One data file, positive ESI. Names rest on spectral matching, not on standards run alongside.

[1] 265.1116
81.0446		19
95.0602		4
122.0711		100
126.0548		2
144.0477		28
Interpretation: Thiamine, C12H17N4OS, [M]+, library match (level 2). SMILES Cc1ncc(C[n+]2csc(CCO)c2C)c(=N)[nH]1. Collision energy 27.5.
Assigned peaks: m/z 144.0477 C6H10NOS+ loss of C6H7N3; m/z 122.0711 C6H8N3+ loss of C6H9NOS; m/z 81.0446 C4H5N2+ loss of C8H12N2OS

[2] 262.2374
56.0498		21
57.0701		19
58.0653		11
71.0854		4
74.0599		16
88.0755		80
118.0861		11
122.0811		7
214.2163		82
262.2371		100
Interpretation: Composition C14H32NO3+; not identified further. Collision energy 27.5.
Assigned peaks: m/z 262.2371 C14H32NO3+ precursor; m/z 214.2163 C13H28NO+ loss of CH4O2; m/z 122.0811 C4H12NO3+ loss of C10H20; m/z 118.0861 C5H12NO2+ loss of C9H20O; m/z 88.0755 C4H10NO+ loss of C10H22O2; m/z 74.0599 C3H8NO+ loss of C11H24O2; m/z 71.0854 C5H11+ loss of C9H21NO3; m/z 58.0653 C3H8N+; m/z 57.0701 C4H9+; m/z 56.0498 C3H6N+

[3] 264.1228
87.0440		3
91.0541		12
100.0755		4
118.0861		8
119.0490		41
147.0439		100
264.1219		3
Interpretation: Composition C14H18NO4+; not identified further. Collision energy 27.5.
Assigned peaks: m/z 264.1219 C14H18NO4+ precursor; m/z 147.0439 C9H7O2+ loss of C5H11NO2; m/z 119.0490 C8H7O+ loss of C6H11NO3; m/z 118.0861 C5H12NO2+ loss of C9H6O2; m/z 91.0541 C7H7+ loss of C7H11NO4

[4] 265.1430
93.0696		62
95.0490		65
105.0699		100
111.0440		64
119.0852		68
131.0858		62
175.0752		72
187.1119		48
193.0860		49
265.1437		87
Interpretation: Composition C15H21O4+; not identified further. Collision energy 27.5.
Assigned peaks: m/z 265.1437 C15H21O4+ precursor; m/z 193.0860 C11H13O3+ loss of C4H8O; m/z 187.1119 C13H15O+ loss of C2H6O3; m/z 175.0752 C11H11O2+ loss of C4H10O2; m/z 131.0858 C10H11+ loss of C5H10O4; m/z 119.0852 C9H11+ loss of C6H10O4; m/z 111.0440 C6H7O2+ loss of C9H14O2; m/z 105.0699 C8H9+ loss of C7H12O4; m/z 95.0490 C6H7O+ loss of C9H14O3; m/z 93.0696 C7H9+ loss of C8H12O4

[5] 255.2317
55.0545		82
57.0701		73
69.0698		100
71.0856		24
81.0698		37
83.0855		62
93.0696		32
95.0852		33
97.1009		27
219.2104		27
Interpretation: Composition C16H31O2+; not identified further. Collision energy 27.5.
Assigned peaks: m/z 219.2104 C16H27+ loss of 2 H2O; m/z 97.1009 C7H13+ loss of C9H18O2; m/z 95.0852 C7H11+ loss of C9H20O2; m/z 93.0696 C7H9+ loss of C9H22O2; m/z 83.0855 C6H11+ loss of C10H20O2; m/z 81.0698 C6H9+ loss of C10H22O2; m/z 71.0856 C5H11+ loss of C11H20O2; m/z 69.0698 C5H9+ loss of C11H22O2; m/z 57.0701 C4H9+ loss of C12H22O2; m/z 55.0545 C4H7+

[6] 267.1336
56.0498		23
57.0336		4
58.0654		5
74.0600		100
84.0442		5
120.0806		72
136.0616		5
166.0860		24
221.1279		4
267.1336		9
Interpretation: Putatively H-Thr-Phe-OH (C13H18N2O4, [M+H]+): CC(O)C(N)C(=O)NC(Cc1ccccc1)C(=O)O. Collision energy 27.5.
Assigned peaks: m/z 267.1336 C13H19N2O4+ precursor; m/z 221.1279 C12H17N2O2+ loss of CH2O2; m/z 166.0860 C9H12NO2+ loss of C4H7NO2; m/z 120.0806 C8H10N+ phenylalanine immonium; m/z 84.0442 C4H6NO+ loss of C9H13NO3; m/z 74.0600 C3H8NO+ loss of C10H11NO3; m/z 58.0654 C3H8N+; m/z 57.0336 C3H5O+; m/z 56.0498 C3H6N+

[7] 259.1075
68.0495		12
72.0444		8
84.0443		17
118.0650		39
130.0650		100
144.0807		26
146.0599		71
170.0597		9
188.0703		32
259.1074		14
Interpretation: Likely formula C14H14N2O3 ([M+H]+, ion C14H15N2O3+). Collision energy 27.5.
Assigned peaks: m/z 259.1074 C14H15N2O3+ precursor; m/z 188.0703 C11H10NO2+ loss of C3H5NO; m/z 170.0597 C11H8NO+ loss of C3H7NO2; m/z 146.0599 C9H8NO+ loss of C5H7NO2; m/z 144.0807 C10H10N+ loss of C4H5NO3; m/z 130.0650 C9H8N+ loss of C5H7NO3; m/z 118.0650 C8H8N+ loss of C6H7NO3; m/z 84.0443 C4H6NO+ loss of C10H9NO2; m/z 72.0444 C3H6NO+ loss of C11H9NO2; m/z 68.0495 C4H6N+ loss of C10H9NO3

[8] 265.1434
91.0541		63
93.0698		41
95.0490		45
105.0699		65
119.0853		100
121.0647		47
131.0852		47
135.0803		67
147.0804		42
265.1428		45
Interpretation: Composition C15H21O4+; not identified further. Collision energy 27.5.
Assigned peaks: m/z 265.1428 C15H21O4+ precursor; m/z 147.0804 C10H11O+ loss of C5H10O3; m/z 135.0803 C9H11O+ loss of C6H10O3; m/z 131.0852 C10H11+ loss of C5H10O4; m/z 121.0647 C8H9O+ loss of C7H12O3; m/z 119.0853 C9H11+ loss of C6H10O4; m/z 105.0699 C8H9+ loss of C7H12O4; m/z 95.0490 C6H7O+ loss of C9H14O3; m/z 93.0698 C7H9+ loss of C8H12O4; m/z 91.0541 C7H7+ loss of C8H14O4

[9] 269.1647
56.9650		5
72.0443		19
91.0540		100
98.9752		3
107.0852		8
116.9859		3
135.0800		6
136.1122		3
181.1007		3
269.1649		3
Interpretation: Likely formula C17H20N2O ([M+H]+, ion C17H21N2O+). Collision energy 27.5.
Chance of each structure for C17H20N2O [M+H]+: 0.48 1,1-dibenzyl-3,3-dimethylurea, CN(C)C(=O)N(Cc1ccccc1)Cc1ccccc1; 0.52 other
Assigned peaks: m/z 269.1649 C17H21N2O+ precursor; m/z 135.0800 C9H11O+ loss of C8H10N2; m/z 107.0852 C8H11+ loss of C9H10N2O; m/z 91.0540 C7H7+ loss of C10H14N2O; m/z 72.0443 C3H6NO+ loss of C14H15N

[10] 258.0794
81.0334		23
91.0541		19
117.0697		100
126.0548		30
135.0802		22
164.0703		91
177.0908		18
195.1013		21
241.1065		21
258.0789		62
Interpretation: Likely formula C11H15NO4S ([M+H]+, ion C11H16NO4S+). Collision energy 27.5.
Assigned peaks: m/z 258.0789 C11H16NO4S+ precursor; m/z 195.1013 C11H15O3+ loss of HNOS; m/z 177.0908 C11H13O2+ loss of H3NO2S; m/z 164.0703 C9H10NO2+ loss of C2H6O2S; m/z 135.0802 C9H11O+ loss of C2H5NO3S; m/z 126.0548 C6H8NO2+ loss of C5H8O2S; m/z 117.0697 C9H9+ loss of C2H7NO4S; m/z 91.0541 C7H7+ loss of C4H9NO4S; m/z 81.0334 C5H5O+ loss of C6H11NO3S

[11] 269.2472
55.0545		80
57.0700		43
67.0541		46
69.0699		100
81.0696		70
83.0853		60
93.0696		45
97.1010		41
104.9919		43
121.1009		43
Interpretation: Composition C17H33O2+; not identified further. Collision energy 27.5.
Chance of each structure for C17H34O3 [M+H-H2O]+: 0.07 methyl 7-hydroxyhexadecanoate, CCCCCCCCCC(O)CCCCCC(=O)OC; 0.07 methyl 10-hydroxyhexadecanoate, CCCCCCC(O)CCCCCCCCC(=O)OC; 0.06 methyl 8-hydroxyhexadecanoate, CCCCCCCCC(O)CCCCCCC(=O)OC; 0.05 methyl 6-hydroxyhexadecanoate, CCCCCCCCCCC(O)CCCCC(=O)OC; 0.03 methyl 9-hydroxyhexadecanoate, CCCCCCCC(O)CCCCCCCC(=O)OC; 0.72 other
Assigned peaks: m/z 121.1009 C9H13+ loss of C8H20O2; m/z 97.1010 C7H13+ loss of C10H20O2; m/z 93.0696 C7H9+ loss of C10H24O2; m/z 83.0853 C6H11+ loss of C11H22O2; m/z 81.0696 C6H9+ loss of C11H24O2; m/z 69.0699 C5H9+; m/z 67.0541 C5H7+; m/z 57.0700 C4H9+; m/z 55.0545 C4H7+

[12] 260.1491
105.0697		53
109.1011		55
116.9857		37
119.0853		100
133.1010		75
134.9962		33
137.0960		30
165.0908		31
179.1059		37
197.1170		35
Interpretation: Likely formula C12H18O5 ([M+NH4]+, ion C12H22NO5+). Collision energy 27.5.
Assigned peaks: m/z 197.1170 C11H17O3+ loss of CH5NO2; m/z 179.1059 C11H15O2+ loss of CH7NO3; m/z 165.0908 C10H13O2+ loss of C2H9NO3; m/z 137.0960 C9H13O+ loss of C3H9NO4; m/z 133.1010 C10H13+ loss of C2H9NO5; m/z 119.0853 C9H11+ loss of C3H11NO5; m/z 109.1011 C8H13+ loss of C4H9NO5; m/z 105.0697 C8H9+ loss of C4H13NO5

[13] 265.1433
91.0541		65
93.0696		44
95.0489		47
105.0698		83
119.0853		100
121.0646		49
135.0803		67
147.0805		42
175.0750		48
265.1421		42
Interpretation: [M+H]+ of C15H20O4. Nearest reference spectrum 3-methylidene-4-[(E)-3-methyl-4-(4-methyl-5-oxooxolan-2-yl)but-2-enyl]oxolan-2-one, C=C1C(=O)OCC1CC=C(C)CC1CC(C)C(=O)O1; the fit is partial, so an isomer is as likely. Could also be 11a-hydroxy-3,6,10-trimethyl-6,7,8,11-tetrahydro-4H-cyclodeca[b]furan-2,5-dione (CC1=CCCC(C)C(=O)C=C2C(C)C(=O)OC2(O)C1). Collision energy 27.5.
Assigned peaks: m/z 265.1421 C15H21O4+ precursor; m/z 147.0805 C10H11O+ loss of C5H10O3; m/z 135.0803 C9H11O+ loss of C6H10O3; m/z 121.0646 C8H9O+ loss of C7H12O3; m/z 119.0853 C9H11+ loss of C6H10O4; m/z 105.0698 C8H9+ loss of C7H12O4; m/z 95.0489 C6H7O+ loss of C9H14O3; m/z 93.0696 C7H9+ loss of C8H12O4; m/z 91.0541 C7H7+ loss of C8H14O4

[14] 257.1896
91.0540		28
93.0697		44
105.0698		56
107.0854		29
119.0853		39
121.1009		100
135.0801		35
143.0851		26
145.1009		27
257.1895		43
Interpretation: Composition C18H25O+; not identified further. Collision energy 27.5.
Assigned peaks: m/z 257.1895 C18H25O+ precursor; m/z 145.1009 C11H13+ loss of C7H12O; m/z 143.0851 C11H11+ loss of C7H14O; m/z 135.0801 C9H11O+ loss of C9H14; m/z 121.1009 C9H13+ loss of C9H12O; m/z 119.0853 C9H11+ loss of C9H14O; m/z 107.0854 C8H11+ loss of C10H14O; m/z 105.0698 C8H9+ loss of C10H16O; m/z 93.0697 C7H9+ loss of C11H16O; m/z 91.0540 C7H7+ loss of C11H18O

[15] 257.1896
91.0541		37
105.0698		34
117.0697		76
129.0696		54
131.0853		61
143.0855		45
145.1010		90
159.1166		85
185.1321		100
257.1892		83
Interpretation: Composition C18H25O+; not identified further. Collision energy 27.5.
Assigned peaks: m/z 257.1892 C18H25O+ precursor; m/z 185.1321 C14H17+ loss of C4H8O; m/z 159.1166 C12H15+ loss of C6H10O; m/z 145.1010 C11H13+ loss of C7H12O; m/z 143.0855 C11H11+ loss of C7H14O; m/z 131.0853 C10H11+ loss of C8H14O; m/z 129.0696 C10H9+ loss of C8H16O; m/z 117.0697 C9H9+ loss of C9H16O; m/z 105.0698 C8H9+ loss of C10H16O; m/z 91.0541 C7H7+ loss of C11H18O

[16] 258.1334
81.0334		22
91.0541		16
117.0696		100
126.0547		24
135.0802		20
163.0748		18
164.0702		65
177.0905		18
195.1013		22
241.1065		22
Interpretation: Composition C12H20NO5+; not identified further. Collision energy 27.5.
Assigned peaks: m/z 241.1065 C12H17O5+ loss of NH3; m/z 195.1013 C11H15O3+ loss of CH5NO2; m/z 177.0905 C11H13O2+ loss of CH7NO3; m/z 164.0702 C9H10NO2+ loss of C3H10O3; m/z 163.0748 C10H11O2+ loss of C2H9NO3; m/z 135.0802 C9H11O+ loss of C3H9NO4; m/z 117.0696 C9H9+ loss of C3H11NO5; m/z 91.0541 C7H7+ loss of C5H13NO5; m/z 81.0334 C5H5O+ loss of C7H15NO4

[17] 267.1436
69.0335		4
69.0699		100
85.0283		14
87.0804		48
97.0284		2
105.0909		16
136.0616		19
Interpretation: Likely formula C11H22O7 ([M+H]+, ion C11H23O7+). Collision energy 27.5.
Assigned peaks: m/z 105.0909 C5H13O2+ loss of C6H10O5; m/z 87.0804 C5H11O+ loss of C6H12O6; m/z 85.0283 C4H5O2+ loss of C7H18O5; m/z 69.0699 C5H9+ loss of C6H14O7

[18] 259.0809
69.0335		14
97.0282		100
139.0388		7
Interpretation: Composition C11H15O7+; not identified further. Collision energy 27.5.
Chance of each structure: 0.05 CC(=O)OCC1OC(O)C(OC(C)=O)C1OC(C)=O as [M+H-H2O]+; 0.05 (2,3-diacetyloxy-3,4-dihydro-2H-pyran-4-yl) acetate, CC(=O)OC1C=COC(OC(C)=O)C1OC(C)=O as [M+H]+; 0.90 other
Assigned peaks: m/z 139.0388 C7H7O3+ loss of C4H8O4; m/z 97.0282 C5H5O2+ loss of C6H10O5; m/z 69.0335 C4H5O+ loss of C7H10O6

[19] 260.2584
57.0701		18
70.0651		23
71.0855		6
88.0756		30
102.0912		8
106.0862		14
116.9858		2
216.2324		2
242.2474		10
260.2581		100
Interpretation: Composition C15H34NO2+; not identified further. Class: Fatty Acyls. Collision energy 27.5.
Assigned peaks: m/z 260.2581 C15H34NO2+ precursor; m/z 242.2474 C15H32NO+ loss of H2O; m/z 216.2324 C13H30NO+ loss of C2H4O; m/z 71.0855 C5H11+ loss of C10H23NO2; m/z 57.0701 C4H9+

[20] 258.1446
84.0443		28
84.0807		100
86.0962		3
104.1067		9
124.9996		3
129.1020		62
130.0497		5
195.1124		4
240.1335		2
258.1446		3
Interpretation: Composition C11H20N3O4+; not identified further. Collision energy 27.5.
Assigned peaks: m/z 258.1446 C11H20N3O4+ precursor; m/z 130.0497 C5H8NO3+ loss of C6H12N2O; m/z 129.1020 C6H13N2O+ loss of C5H7NO3; m/z 104.1067 C5H14NO+ loss of C6H6N2O3; m/z 84.0807 C5H10N+ loss of C6H10N2O4; m/z 84.0443 C4H6NO+ loss of C7H14N2O3

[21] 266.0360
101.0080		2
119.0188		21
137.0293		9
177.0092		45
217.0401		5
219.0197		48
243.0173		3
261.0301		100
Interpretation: Unknown. Collision energy 27.5.

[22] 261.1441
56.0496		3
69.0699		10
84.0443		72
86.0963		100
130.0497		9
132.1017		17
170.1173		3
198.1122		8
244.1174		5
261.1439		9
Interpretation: Putatively gamma-Glutamylleucine (C11H20N2O5, [M+H]+): C(C)(C)CC(NC(=O)CCC(N)C(=O)O)C(=O)O Stereochemistry is not determined. Collision energy 27.5.
Assigned peaks: m/z 261.1439 C11H21N2O5+ precursor; m/z 244.1174 C11H18NO5+ loss of NH3; m/z 198.1122 C10H16NO3+ loss of CH5NO2; m/z 170.1173 C9H16NO2+ loss of C2H5NO3; m/z 132.1017 C6H14NO2+ loss of C5H7NO3; m/z 130.0497 C5H8NO3+ loss of C6H13NO2; m/z 86.0963 C5H12N+ loss of C6H9NO5; m/z 84.0443 C4H6NO+ loss of C7H15NO4; m/z 56.0496 C3H6N+

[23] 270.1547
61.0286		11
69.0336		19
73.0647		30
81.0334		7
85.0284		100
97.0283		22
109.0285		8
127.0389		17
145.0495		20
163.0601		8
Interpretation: Likely formula C10H20O7 ([M+NH4]+, ion C10H24NO7+). Collision energy 27.5.
Chance of each structure for C10H20O7 [M+NH4]+: 0.08 2,3-Butanediol glucoside, CC(O)C(C)OC1OC(CO)C(O)C(O)C1O; 0.05 2-(3-hydroxybutoxy)-6-(hydroxymethyl)oxane-3,4,5-triol, CC(O)CCOC1OC(CO)C(O)C(O)C1O; 0.87 other
Assigned peaks: m/z 145.0495 C6H9O4+ loss of C4H15NO3; m/z 127.0389 C6H7O3+ loss of C4H17NO4; m/z 109.0285 C6H5O2+ loss of C4H19NO5; m/z 97.0283 C5H5O2+ loss of C5H19NO5; m/z 85.0284 C4H5O2+ loss of C6H19NO5; m/z 81.0334 C5H5O+ loss of C5H19NO6; m/z 73.0647 C4H9O+ loss of C6H15NO6; m/z 69.0336 C4H5O+; m/z 61.0286 C2H5O2+

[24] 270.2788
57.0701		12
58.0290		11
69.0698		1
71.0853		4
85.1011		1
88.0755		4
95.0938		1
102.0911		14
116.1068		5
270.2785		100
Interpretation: Likely formula C17H35NO ([M+H]+, ion C17H36NO+). Collision energy 27.5.
Chance of each structure for C17H35NO [M+H]+: 0.39 N-Methyl hexadecanamide, CCCCCCCCCCCCCCCC(=O)NC; 0.61 other
Assigned peaks: m/z 270.2785 C17H36NO+ precursor; m/z 116.1068 C6H14NO+ loss of C11H22; m/z 102.0911 C5H12NO+ loss of C12H24; m/z 88.0755 C4H10NO+ loss of C13H26; m/z 85.1011 C6H13+ loss of C11H23NO; m/z 71.0853 C5H11+ loss of C12H25NO; m/z 69.0698 C5H9+; m/z 58.0290 C2H4NO+; m/z 57.0701 C4H9+

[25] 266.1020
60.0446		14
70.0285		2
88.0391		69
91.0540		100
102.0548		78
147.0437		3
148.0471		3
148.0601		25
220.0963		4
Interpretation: Likely formula C13H15NO5 ([M+H]+, ion C13H16NO5+). Collision energy 27.5.
Assigned peaks: m/z 148.0601 C5H10NO4+ loss of C8H6O; m/z 102.0548 C4H8NO2+ loss of C9H8O3; m/z 91.0540 C7H7+ loss of C6H9NO5; m/z 88.0391 C3H6NO2+ loss of C10H10O3; m/z 60.0446 C2H6NO+

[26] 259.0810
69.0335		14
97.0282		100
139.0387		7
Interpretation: Composition C11H15O7+; not identified further. Collision energy 27.5.
Chance of each structure: 0.05 CC(=O)OCC1OC(O)C(OC(C)=O)C1OC(C)=O as [M+H-H2O]+; 0.05 (2,3-diacetyloxy-3,4-dihydro-2H-pyran-4-yl) acetate, CC(=O)OC1C=COC(OC(C)=O)C1OC(C)=O as [M+H]+; 0.90 other
Assigned peaks: m/z 139.0387 C7H7O3+ loss of C4H8O4; m/z 97.0282 C5H5O2+ loss of C6H10O5; m/z 69.0335 C4H5O+ loss of C7H10O6

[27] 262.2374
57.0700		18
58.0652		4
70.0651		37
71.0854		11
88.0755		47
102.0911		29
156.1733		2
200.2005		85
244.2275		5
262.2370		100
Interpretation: Composition C14H32NO3+; not identified further. Class: Organonitrogen compounds. Collision energy 27.5.
Assigned peaks: m/z 262.2370 C14H32NO3+ precursor; m/z 244.2275 C14H30NO2+ loss of H2O; m/z 200.2005 C12H26NO+ loss of C2H6O2; m/z 102.0911 C5H12NO+ loss of C9H20O2; m/z 88.0755 C4H10NO+ loss of C10H22O2; m/z 71.0854 C5H11+ loss of C9H21NO3; m/z 70.0651 C4H8N+ loss of C10H24O3; m/z 58.0652 C3H8N+; m/z 57.0700 C4H9+

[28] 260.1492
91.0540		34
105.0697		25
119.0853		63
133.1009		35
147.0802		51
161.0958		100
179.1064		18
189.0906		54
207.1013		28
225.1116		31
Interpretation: Ion formula probably C12H22NO5+. Collision energy 27.5.
Assigned peaks: m/z 225.1116 C12H17O4+ loss of H2O + NH3; m/z 207.1013 C12H15O3+ loss of 2 H2O + NH3; m/z 189.0906 C12H13O2+ loss of H9NO3; m/z 179.1064 C11H15O2+ loss of CH7NO3; m/z 161.0958 C11H13O+ loss of CH9NO4; m/z 147.0802 C10H11O+ loss of C2H11NO4; m/z 133.1009 C10H13+ loss of C2H9NO5; m/z 119.0853 C9H11+ loss of C3H11NO5; m/z 105.0697 C8H9+ loss of C4H13NO5; m/z 91.0540 C7H7+ loss of C5H15NO5

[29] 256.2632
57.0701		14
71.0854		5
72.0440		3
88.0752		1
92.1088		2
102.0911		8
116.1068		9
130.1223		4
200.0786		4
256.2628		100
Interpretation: Likely formula C16H33NO ([M+H]+, ion C16H34NO+). Collision energy 27.5.
Chance of each structure for C16H33NO [M+H]+: 0.30 N,N-dimethyltetradecanamide, CCCCCCCCCCCCCC(=O)N(C)C; 0.70 other
Assigned peaks: m/z 256.2628 C16H34NO+ precursor; m/z 130.1223 C7H16NO+ loss of C9H18; m/z 116.1068 C6H14NO+ loss of C10H20; m/z 102.0911 C5H12NO+ loss of C11H22; m/z 88.0752 C4H10NO+ loss of C12H24; m/z 72.0440 C3H6NO+ loss of C13H28; m/z 71.0854 C5H11+ loss of C11H23NO; m/z 57.0701 C4H9+ loss of C12H25NO

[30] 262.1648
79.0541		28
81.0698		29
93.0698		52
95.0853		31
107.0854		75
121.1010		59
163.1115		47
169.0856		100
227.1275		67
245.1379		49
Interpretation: Likely formula C12H20O5 ([M+NH4]+, ion C12H24NO5+). Collision energy 27.5.
Assigned peaks: m/z 245.1379 C12H21O5+ loss of NH3; m/z 227.1275 C12H19O4+ loss of H2O + NH3; m/z 169.0856 C9H13O3+ loss of C3H11NO2; m/z 163.1115 C11H15O+ loss of CH9NO4; m/z 121.1010 C9H13+ loss of C3H11NO5; m/z 107.0854 C8H11+ loss of C4H13NO5; m/z 95.0853 C7H11+ loss of C5H13NO5; m/z 93.0698 C7H9+ loss of C5H15NO5; m/z 81.0698 C6H9+ loss of C6H15NO5; m/z 79.0541 C6H7+ loss of C6H17NO5

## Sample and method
Species named by the depositors: Glycine max
Acquired on: Q Exactive
Project: Reference metabolome of Glycine max, several tissues, redundant spectra removed
